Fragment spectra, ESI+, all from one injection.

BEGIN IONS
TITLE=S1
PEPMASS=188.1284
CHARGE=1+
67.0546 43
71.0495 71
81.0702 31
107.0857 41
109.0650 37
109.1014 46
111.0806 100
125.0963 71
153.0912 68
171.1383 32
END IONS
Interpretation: C9H18NO3+; most likely C9H14O3 as [M+NH4]+. No structure assigned. Estimated probability 0.90. RT 130 s.
Peak formulas, by exact mass: m/z 67.0546 C5H7+ | m/z 71.0495 C4H7O+ | m/z 81.0702 C6H9+ | m/z 107.0857 C8H11+ | m/z 109.0650 C7H9O+ | m/z 109.1014 C8H13+ | m/z 111.0806 C7H11O+ | m/z 125.0963 C8H13O+ | m/z 153.0912 C9H13O2+

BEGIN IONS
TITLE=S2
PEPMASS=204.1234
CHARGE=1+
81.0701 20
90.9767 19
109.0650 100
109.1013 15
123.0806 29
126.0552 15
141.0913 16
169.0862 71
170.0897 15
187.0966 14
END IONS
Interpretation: Composition C9H18NO4+; not identified further. Estimated probability 1.00. RT 130 s.
Peak formulas, by exact mass: m/z 81.0701 C6H9+ | m/z 109.0650 C7H9O+ | m/z 109.1013 C8H13+ | m/z 123.0806 C8H11O+ | m/z 141.0913 C8H13O2+ | m/z 169.0862 C9H13O3+ | m/z 187.0966 C9H15O4+

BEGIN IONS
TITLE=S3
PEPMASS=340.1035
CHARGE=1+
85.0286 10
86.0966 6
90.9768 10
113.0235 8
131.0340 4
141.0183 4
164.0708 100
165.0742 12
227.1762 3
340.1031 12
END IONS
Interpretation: C15H18NO8+; most likely C15H17NO8 as [M+H]+. No structure assigned. Estimated probability 0.96. RT 134 s.
Structure candidates for C15H17NO8 [M+H]+, most likely first: O=C1CCc2cc(OC3OC(C(=O)O)C(O)C(O)C3O)ccc2N1 (0.29) | C=CC(=O)Nc1ccc(OC2OC(C(=O)O)C(O)C(O)C2O)cc1 (0.04) | 5-Hydroxy-6-methoxyindole glucuronide, COc1cc2[nH]ccc2cc1OC1OC(C(=O)O)C(O)C(O)C1O (0.04) | none of these (0.63)
Peak formulas, by exact mass: m/z 85.0286 C4H5O2+ | m/z 86.0966 C5H12N+ | m/z 113.0235 C5H5O3+ | m/z 164.0708 C9H10NO2+ | m/z 340.1031 C15H18NO8+ precursor

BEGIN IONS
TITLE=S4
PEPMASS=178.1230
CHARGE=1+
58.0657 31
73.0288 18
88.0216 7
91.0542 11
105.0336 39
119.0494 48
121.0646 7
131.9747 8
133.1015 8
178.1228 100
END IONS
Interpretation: Composition C11H16NO+; not identified further. Estimated probability 1.00. RT 134 s.
Peak formulas, by exact mass: m/z 58.0657 C3H8N+ | m/z 91.0542 C7H7+ | m/z 105.0336 C7H5O+ | m/z 119.0494 C8H7O+ | m/z 121.0646 C8H9O+ | m/z 133.1015 C10H13+ | m/z 178.1228 C11H16NO+ precursor

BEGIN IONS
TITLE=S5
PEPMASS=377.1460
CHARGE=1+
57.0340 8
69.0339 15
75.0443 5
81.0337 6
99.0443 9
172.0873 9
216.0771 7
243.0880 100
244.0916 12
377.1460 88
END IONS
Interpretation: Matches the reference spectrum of Riboflavin. Formula C17H20N4O6, ion [M+H]+, structure Cc1cc2nc3c(=O)[nH]c(=O)nc-3n(CC(O)C(O)C(O)CO)c2cc1C. RT 136 s.
Peak formulas, by exact mass: m/z 57.0340 C3H5O+ | m/z 69.0339 C4H5O+ | m/z 75.0443 C3H7O2+ | m/z 81.0337 C5H5O+ | m/z 99.0443 C5H7O2+ | m/z 172.0873 C10H10N3+ | m/z 216.0771 C11H10N3O2+ | m/z 243.0880 C12H11N4O2+ (*n1c2nc(=O)[nH]c(=O)c-2nc2cc(C)c(C)cc21) | m/z 377.1460 C17H21N4O6+ precursor

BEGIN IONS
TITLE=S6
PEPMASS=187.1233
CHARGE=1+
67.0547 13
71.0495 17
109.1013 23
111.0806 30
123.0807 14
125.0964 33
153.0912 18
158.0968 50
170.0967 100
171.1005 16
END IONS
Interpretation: C12H15N2+; most likely C12H14N2 as [M+H]+. No structure assigned. Estimated probability 0.97. RT 136 s.
Peak formulas, by exact mass: m/z 67.0547 C5H7+ | m/z 109.1013 C8H13+ | m/z 158.0968 C11H12N+ | m/z 170.0967 C12H12N+

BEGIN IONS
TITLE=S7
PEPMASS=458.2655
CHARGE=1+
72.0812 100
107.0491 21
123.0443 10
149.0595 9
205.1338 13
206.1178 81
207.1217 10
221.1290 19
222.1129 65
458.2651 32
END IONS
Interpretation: C25H36N3O5+; most likely C25H35N3O5 as [M+H]+. No structure assigned. Estimated probability 0.96. RT 140 s.
Structure candidates for C25H35N3O5 [M+H]+, most likely first: NCCCCN(CCCNC(=O)CCc1ccc(O)cc1)C(=O)CCc1ccc(O)c(O)c1 (in silico) (0.10) | NCCCCN(CCCNC(=O)CCc1ccc(O)c(O)c1)C(=O)CCc1ccc(O)cc1 (in silico) (0.06) | none of these (0.84)
Peak formulas, by exact mass: m/z 72.0812 C4H10N+ | m/z 107.0491 C7H7O+ | m/z 123.0443 C7H7O2+ | m/z 149.0595 C9H9O2+ | m/z 205.1338 C12H17N2O+ | m/z 206.1178 C12H16NO2+ | m/z 221.1290 C12H17N2O2+ | m/z 222.1129 C12H16NO3+ | m/z 458.2651 C25H36N3O5+ precursor

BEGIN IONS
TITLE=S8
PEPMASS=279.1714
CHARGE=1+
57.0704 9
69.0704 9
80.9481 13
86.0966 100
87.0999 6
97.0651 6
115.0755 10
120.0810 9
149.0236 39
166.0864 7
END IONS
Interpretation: C15H23N2O3+; most likely C15H22N2O3 as [M+H]+. No structure assigned. Estimated probability 0.97. RT 142 s.
Structure candidates for C15H22N2O3 [M+H]+, most likely first: H-Ile-Phe, CCC(C)C(N)C(=O)NC(Cc1ccccc1)C(=O)O (0.17) | H-Leu-Phe-OH, CC(C)CC(N)C(=O)NC(Cc1ccccc1)C(=O)O (0.06) | none of these (0.77)
Peak formulas, by exact mass: m/z 57.0704 C4H9+ | m/z 69.0704 C5H9+ | m/z 86.0966 C5H12N+ | m/z 97.0651 C6H9O+ | m/z 115.0755 C6H11O2+ | m/z 120.0810 C8H10N+ | m/z 149.0236 C8H5O3+ | m/z 166.0864 C9H12NO2+

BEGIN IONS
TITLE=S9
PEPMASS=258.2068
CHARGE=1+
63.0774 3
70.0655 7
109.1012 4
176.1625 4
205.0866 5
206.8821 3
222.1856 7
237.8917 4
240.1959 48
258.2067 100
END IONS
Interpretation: C14H28NO3+; most likely C14H27NO3 as [M+H]+. No structure assigned. Estimated probability 0.90. RT 144 s.
Structure candidates for C14H27NO3 [M+H]+, most likely first: CC1NC(CCCCCCCC(=O)O)CCC1O (0.20) | none of these (0.80)
Peak formulas, by exact mass: m/z 70.0655 C4H8N+ | m/z 109.1012 C8H13+ | m/z 222.1856 C14H24NO+ | m/z 240.1959 C14H26NO2+ | m/z 258.2067 C14H28NO3+ precursor

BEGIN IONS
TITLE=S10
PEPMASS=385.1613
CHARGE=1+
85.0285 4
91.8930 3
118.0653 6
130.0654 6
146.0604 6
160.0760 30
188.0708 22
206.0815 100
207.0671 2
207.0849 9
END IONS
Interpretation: C17H25N2O8+; most likely C17H21NO8 as [M+NH4]+. No structure assigned. Estimated probability 0.99. RT 144 s.
Structure candidates for C17H21NO8 [M+NH4]+, most likely first: O=C(O)C(Cc1c[nH]c2ccccc12)OC1OC(CO)C(O)C(O)C1O (in silico) (0.12) | none of these (0.88)
Peak formulas, by exact mass: m/z 118.0653 C8H8N+ | m/z 130.0654 C9H8N+ | m/z 146.0604 C9H8NO+ | m/z 160.0760 C10H10NO+ | m/z 188.0708 C11H10NO2+ | m/z 206.0815 C11H12NO3+

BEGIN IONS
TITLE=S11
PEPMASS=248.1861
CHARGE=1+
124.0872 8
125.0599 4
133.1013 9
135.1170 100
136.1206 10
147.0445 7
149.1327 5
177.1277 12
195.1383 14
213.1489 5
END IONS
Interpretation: C12H26NO4+; most likely C12H22O4 as [M+NH4]+. No structure assigned. Estimated probability 0.97. RT 147 s.
Peak formulas, by exact mass: m/z 125.0599 C7H9O2+ | m/z 133.1013 C10H13+ | m/z 135.1170 C10H15+ | m/z 149.1327 C11H17+ | m/z 177.1277 C12H17O+ | m/z 195.1383 C12H19O2+ | m/z 213.1489 C12H21O3+

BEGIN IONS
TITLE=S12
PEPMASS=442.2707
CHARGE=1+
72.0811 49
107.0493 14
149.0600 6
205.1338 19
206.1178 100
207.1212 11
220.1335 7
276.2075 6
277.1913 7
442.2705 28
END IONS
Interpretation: C25H36N3O4+; most likely C25H35N3O4 as [M+H]+. No structure assigned. Estimated probability 0.96. RT 149 s.
Structure candidates for C25H35N3O4 [M+H]+, most likely first: NCCCCN(CCCNC(=O)CCc1ccc(O)cc1)C(=O)CCc1ccc(O)cc1 (in silico) (0.17) | O=C(CCc1ccc(O)cc1)NCCCCNCCCNC(=O)CCc1ccc(O)cc1 (in silico) (0.03) | none of these (0.80)
Peak formulas, by exact mass: m/z 72.0811 C4H10N+ | m/z 107.0493 C7H7O+ | m/z 149.0600 C9H9O2+ | m/z 205.1338 C12H17N2O+ | m/z 206.1178 C12H16NO2+ | m/z 220.1335 C13H18NO2+ | m/z 276.2075 C16H26N3O+ | m/z 277.1913 C16H25N2O2+ | m/z 442.2705 C25H36N3O4+ precursor

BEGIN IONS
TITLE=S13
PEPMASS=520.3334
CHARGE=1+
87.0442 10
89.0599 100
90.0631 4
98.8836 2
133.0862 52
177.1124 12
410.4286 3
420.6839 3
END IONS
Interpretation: C22H46O12, seen as [M+NH4]+. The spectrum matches undecaethylene glycol, OCCOCCOCCOCCOCCOCCOCCOCCOCCOCCOCCO (MSI level 2). RT 151 s.
Peak formulas, by exact mass: m/z 87.0442 C4H7O2+ | m/z 89.0599 C4H9O2+ (*CCOCCO) | m/z 133.0862 C6H13O3+ (*CCOCCOCCO) | m/z 177.1124 C8H17O4+ (*CCOCCOCCOCCO)

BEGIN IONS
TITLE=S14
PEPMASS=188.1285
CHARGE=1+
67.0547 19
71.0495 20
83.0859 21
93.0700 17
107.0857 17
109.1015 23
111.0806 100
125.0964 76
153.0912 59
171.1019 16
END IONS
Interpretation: C9H18NO3+; most likely C9H14O3 as [M+NH4]+. No structure assigned. Estimated probability 0.91. RT 153 s.
Structure candidates for C9H14O3 [M+NH4]+, most likely first: 5-acetyl-4,4,5-trimethyloxolan-2-one, CC(=O)C1(C)OC(=O)CC1(C)C (0.06) | 7-acetyl-7-methyloxepan-2-one, CC(=O)C1(C)CCCCC(=O)O1 (0.04) | none of these (0.90)
Peak formulas, by exact mass: m/z 67.0547 C5H7+ | m/z 71.0495 C4H7O+ | m/z 83.0859 C6H11+ | m/z 93.0700 C7H9+ | m/z 107.0857 C8H11+ | m/z 109.1015 C8H13+ | m/z 111.0806 C7H11O+ | m/z 125.0964 C8H13O+ | m/z 153.0912 C9H13O2+ | m/z 171.1019 C9H15O3+

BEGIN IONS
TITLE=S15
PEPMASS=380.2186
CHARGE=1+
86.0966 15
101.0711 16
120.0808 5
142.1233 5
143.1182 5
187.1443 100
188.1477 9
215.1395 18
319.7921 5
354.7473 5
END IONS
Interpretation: C19H30N3O5+; most likely C19H29N3O5 as [M+H]+. No structure assigned. Estimated probability 0.99. RT 154 s.
Structure candidates for C19H29N3O5 [M+H]+, most likely first: Thr-Ile-Phe, CCC(C)C(NC(=O)C(N)C(C)O)C(=O)NC(Cc1ccccc1)C(=O)O (0.44) | Thr-Leu-Phe, CC(C)CC(NC(=O)C(N)C(C)O)C(=O)NC(Cc1ccccc1)C(=O)O (0.07) | none of these (0.49)
Peak formulas, by exact mass: m/z 86.0966 C5H12N+ | m/z 101.0711 C4H9N2O+ | m/z 120.0808 C8H10N+ | m/z 142.1233 C8H16NO+ | m/z 143.1182 C7H15N2O+ | m/z 187.1443 C9H19N2O2+ | m/z 215.1395 C10H19N2O3+

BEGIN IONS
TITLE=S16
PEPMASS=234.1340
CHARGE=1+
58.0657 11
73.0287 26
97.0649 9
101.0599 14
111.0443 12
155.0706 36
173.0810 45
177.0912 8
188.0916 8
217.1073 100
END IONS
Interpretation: C10H20NO5+; most likely C10H16O5 as [M+NH4]+. No structure assigned. Estimated probability 0.92. RT 155 s.
Structure candidates for C10H16O5 [M+NH4]+, most likely first: Lactone G (AA-DEG), O=C1CCCCC(=O)OCCOCCO1 (0.10) | 3-[5-(1,3-dioxolan-2-yl)oxolan-2-yl]propanoic acid, O=C(O)CCC1CCC(C2OCCO2)O1 (0.07) | CC1OC(=O)C(CCC2OCCO2)C1O (0.07) | CC1CC(C(O)CC2OCCO2)OC1=O (0.06) | O=C(CCC1OCCO1)CC1OCCO1 (in silico) (0.05) | none of these (0.65)
Peak formulas, by exact mass: m/z 73.0287 C3H5O2+ | m/z 97.0649 C6H9O+ | m/z 101.0599 C5H9O2+ | m/z 111.0443 C6H7O2+ | m/z 155.0706 C8H11O3+ | m/z 173.0810 C8H13O4+ | m/z 188.0916 C8H14NO4+ | m/z 217.1073 C10H17O5+

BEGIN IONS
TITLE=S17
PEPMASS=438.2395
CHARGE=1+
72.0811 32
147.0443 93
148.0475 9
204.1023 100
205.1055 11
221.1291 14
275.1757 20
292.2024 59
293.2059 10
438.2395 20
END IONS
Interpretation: Putatively Dicoumaroyl Spermidine (C25H31N3O4, [M+H]+): O=C(C=Cc1ccc(O)cc1)NCCCCNCCCNC(=O)C=Cc1ccc(O)cc1. RT 156 s.
Peak formulas, by exact mass: m/z 72.0811 C4H10N+ | m/z 147.0443 C9H7O2+ coumaroyl acylium | m/z 204.1023 C12H14NO2+ (*CCCNC(=O)C=Cc1ccc(O)cc1) | m/z 221.1291 C12H17N2O2+ (*NCCCNC(=O)C=Cc1ccc(O)cc1) | m/z 275.1757 C16H23N2O2+ | m/z 292.2024 C16H26N3O2+ | m/z 438.2395 C25H32N3O4+ precursor

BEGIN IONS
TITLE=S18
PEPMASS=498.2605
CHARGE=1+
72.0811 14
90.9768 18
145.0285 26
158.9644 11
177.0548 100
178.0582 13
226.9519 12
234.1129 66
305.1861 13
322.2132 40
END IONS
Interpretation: C27H36N3O6+; most likely C27H35N3O6 as [M+H]+. No structure assigned. Estimated probability 0.95. RT 163 s.
Structure candidates for C27H35N3O6 [M+H]+, most likely first: COc1cc(C=CC(=O)NCCCN(CCCCN)C(=O)C=Cc2ccc(O)c(OC)c2)ccc1O (0.29) | Di-feruloyl-spermidine, COc1cc(C=CC(=O)NCCCCNCCCNC(=O)C=Cc2ccc(O)c(OC)c2)ccc1O (0.17) | COc1cc(C=CC(=O)NCCCCN(CCCN)C(=O)C=Cc2ccc(O)c(OC)c2)ccc1O (0.05) | none of these (0.49)
Peak formulas, by exact mass: m/z 72.0811 C4H10N+ | m/z 145.0285 C9H5O2+ | m/z 177.0548 C10H9O3+ | m/z 234.1129 C13H16NO3+ | m/z 305.1861 C17H25N2O3+ | m/z 322.2132 C17H28N3O3+

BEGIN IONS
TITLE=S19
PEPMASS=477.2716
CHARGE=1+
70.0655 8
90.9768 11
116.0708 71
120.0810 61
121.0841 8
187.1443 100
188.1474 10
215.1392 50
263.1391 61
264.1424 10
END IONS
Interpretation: C24H37N4O6+; most likely C24H36N4O6 as [M+H]+. No structure assigned. Estimated probability 0.96. RT 163 s.
Structure candidates for C24H36N4O6 [M+H]+, most likely first: CCC(C)C(NC(=O)C(N)C(C)O)C(=O)NC(Cc1ccccc1)C(=O)N1CCCC1C(=O)O (in silico) (0.19) | CC(C)CC(NC(=O)C(N)C(C)O)C(=O)NC(Cc1ccccc1)C(=O)N1CCCC1C(=O)O (in silico) (0.03) | none of these (0.78)
Peak formulas, by exact mass: m/z 70.0655 C4H8N+ | m/z 116.0708 C5H10NO2+ | m/z 120.0810 C8H10N+ | m/z 187.1443 C9H19N2O2+ | m/z 215.1392 C10H19N2O3+ | m/z 263.1391 C14H19N2O3+

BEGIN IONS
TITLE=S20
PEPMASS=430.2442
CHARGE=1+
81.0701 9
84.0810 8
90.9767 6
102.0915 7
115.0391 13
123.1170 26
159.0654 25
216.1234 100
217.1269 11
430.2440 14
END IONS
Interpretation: C21H36NO8+; most likely C21H35NO8 as [M+H]+. No structure assigned. Likely class: Carboxylic acids and derivatives. Estimated probability 0.99. RT 165 s.
Structure candidates for C21H35NO8 [M+H]+, most likely first: COC(=O)CCC(=O)OCCN1C(C)(C)CC(OC(=O)CCC(=O)OC)CC1(C)C (0.58) | none of these (0.42)
Peak formulas, by exact mass: m/z 81.0701 C6H9+ | m/z 84.0810 C5H10N+ | m/z 102.0915 C5H12NO+ | m/z 115.0391 C5H7O3+ | m/z 123.1170 C9H15+ | m/z 159.0654 C7H11O4+ | m/z 216.1234 C10H18NO4+ | m/z 430.2440 C21H36NO8+ precursor

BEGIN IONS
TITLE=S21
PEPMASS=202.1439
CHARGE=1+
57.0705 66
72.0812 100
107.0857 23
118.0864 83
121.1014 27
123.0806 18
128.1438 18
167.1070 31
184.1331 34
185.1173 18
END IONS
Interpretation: Composition C10H20NO3+; not identified further. Estimated probability 1.00. RT 165 s.
Peak formulas, by exact mass: m/z 57.0705 C4H9+ | m/z 72.0812 C4H10N+ | m/z 107.0857 C8H11+ | m/z 118.0864 C5H12NO2+ | m/z 121.1014 C9H13+ | m/z 123.0806 C8H11O+ | m/z 128.1438 C8H18N+ | m/z 167.1070 C10H15O2+ | m/z 184.1331 C10H18NO2+ | m/z 185.1173 C10H17O3+

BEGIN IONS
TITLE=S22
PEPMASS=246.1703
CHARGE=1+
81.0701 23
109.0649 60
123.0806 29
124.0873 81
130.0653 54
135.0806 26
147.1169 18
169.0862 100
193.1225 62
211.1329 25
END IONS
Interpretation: Composition C12H24NO4+; not identified further. Estimated probability 0.97. RT 169 s.
Peak formulas, by exact mass: m/z 81.0701 C6H9+ | m/z 109.0649 C7H9O+ | m/z 123.0806 C8H11O+ | m/z 135.0806 C9H11O+ | m/z 147.1169 C11H15+ | m/z 169.0862 C9H13O3+ | m/z 193.1225 C12H17O2+ | m/z 211.1329 C12H19O3+

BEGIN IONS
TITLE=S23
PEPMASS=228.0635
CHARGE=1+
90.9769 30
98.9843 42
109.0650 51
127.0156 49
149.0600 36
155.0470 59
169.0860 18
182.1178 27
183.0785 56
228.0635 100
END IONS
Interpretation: C11H11NNaO3+; most likely C11H11NO3 as [M+Na]+. No structure assigned. This ion alone may not settle the call. Estimated probability 0.92. RT 174 s.
Peak formulas, by exact mass: m/z 109.0650 C7H9O+ | m/z 127.0156 C7H4NaO+ | m/z 149.0600 C9H9O2+ | m/z 155.0470 C9H8NaO+ | m/z 228.0635 C11H11NNaO3+ precursor

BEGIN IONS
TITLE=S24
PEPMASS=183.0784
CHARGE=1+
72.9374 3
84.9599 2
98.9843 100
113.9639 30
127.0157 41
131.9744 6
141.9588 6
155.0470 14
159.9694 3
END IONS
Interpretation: Triethyl phosphate, CCOP(=O)(OCC)OCC; C6H15O4P, [M+H]+. No standard was run. Likely class: Organic phosphoric acids and derivatives. Estimated probability 0.97. RT 175 s.
Structure candidates for C6H15O4P [M+H]+, most likely first: Triethyl phosphate, CCOP(=O)(OCC)OCC (0.97) | none of these (0.03)
Peak formulas, by exact mass: m/z 98.9843 H4O4P+ | m/z 127.0157 C2H8O4P+ | m/z 155.0470 C4H12O4P+

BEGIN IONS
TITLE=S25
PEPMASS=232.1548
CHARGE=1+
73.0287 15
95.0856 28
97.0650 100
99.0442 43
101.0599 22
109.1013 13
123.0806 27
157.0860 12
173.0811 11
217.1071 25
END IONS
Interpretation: C11H22NO4+; most likely C11H18O4 as [M+NH4]+. No structure assigned. Estimated probability 0.91. RT 179 s.
Peak formulas, by exact mass: m/z 73.0287 C3H5O2+ | m/z 95.0856 C7H11+ | m/z 97.0650 C6H9O+ | m/z 99.0442 C5H7O2+ | m/z 101.0599 C5H9O2+ | m/z 109.1013 C8H13+ | m/z 123.0806 C8H11O+ | m/z 157.0860 C8H13O3+ | m/z 173.0811 C8H13O4+

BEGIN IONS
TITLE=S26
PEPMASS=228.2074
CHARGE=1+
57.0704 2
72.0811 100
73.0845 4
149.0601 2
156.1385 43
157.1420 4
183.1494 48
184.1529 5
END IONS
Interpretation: Composition C12H26N3O+; not identified further. Estimated probability 0.92. RT 184 s.
Peak formulas, by exact mass: m/z 72.0811 C4H10N+ | m/z 156.1385 C9H18NO+ | m/z 183.1494 C10H19N2O+

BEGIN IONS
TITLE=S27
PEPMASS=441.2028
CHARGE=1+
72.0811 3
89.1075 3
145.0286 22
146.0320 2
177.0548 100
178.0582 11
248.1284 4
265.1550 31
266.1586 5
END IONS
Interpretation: Neutral formula C24H28N2O6 ([M+H]+); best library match Diferuloyl putrescine, SMILES COc1cc(C=CC(=O)NCCCCNC(=O)C=Cc2ccc(O)c(OC)c2)ccc1O. RT 190 s.
Peak formulas, by exact mass: m/z 145.0286 C9H5O2+ | m/z 177.0548 C10H9O3+ feruloyl acylium | m/z 248.1284 C14H18NO3+ (*CCCCNC(=O)C=Cc1ccc(O)c(OC)c1) | m/z 265.1550 C14H21N2O3+ (*NCCCCNC(=O)C=Cc1ccc(O)c(OC)c1)

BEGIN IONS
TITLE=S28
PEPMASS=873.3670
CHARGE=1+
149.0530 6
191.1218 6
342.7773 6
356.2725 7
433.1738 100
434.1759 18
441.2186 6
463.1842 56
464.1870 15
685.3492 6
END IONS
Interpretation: No confident match or formula. RT 193 s.

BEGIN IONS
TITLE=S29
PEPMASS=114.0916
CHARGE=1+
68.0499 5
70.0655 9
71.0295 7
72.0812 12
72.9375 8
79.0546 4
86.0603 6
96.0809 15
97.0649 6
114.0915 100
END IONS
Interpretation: Composition C6H12NO+; not identified further. Estimated probability 1.00. RT 200 s.
Peak formulas, by exact mass: m/z 68.0499 C4H6N+ | m/z 70.0655 C4H8N+ | m/z 72.0812 C4H10N+ | m/z 79.0546 C6H7+ | m/z 86.0603 C4H8NO+ | m/z 96.0809 C6H10N+ | m/z 97.0649 C6H9O+ | m/z 114.0915 C6H12NO+ precursor

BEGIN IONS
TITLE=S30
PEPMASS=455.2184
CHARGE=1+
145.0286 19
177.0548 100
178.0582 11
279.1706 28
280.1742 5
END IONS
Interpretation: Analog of Diferuloyl putrescine (COc1cc(C=CC(=O)NCCCCNC(=O)C=Cc2ccc(O)c(OC)c2)ccc1O); mass difference +14.0157, +CH2. Likely C25H30N2O6, observed as [M+H]+. Reads as one more CH2 (methylated form or homolog). The scaffold is a hypothesis. RT 202 s.
Peak formulas, by exact mass: m/z 145.0286 C9H5O2+ | m/z 177.0548 C10H9O3+ | m/z 279.1706 C15H23N2O3+

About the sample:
Species: Mus musculus
MS platform: Q Exactive
Sample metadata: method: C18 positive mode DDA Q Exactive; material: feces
Study: Maternal Infant Mouse Antibiotics
Keywords: antibiotics, milk
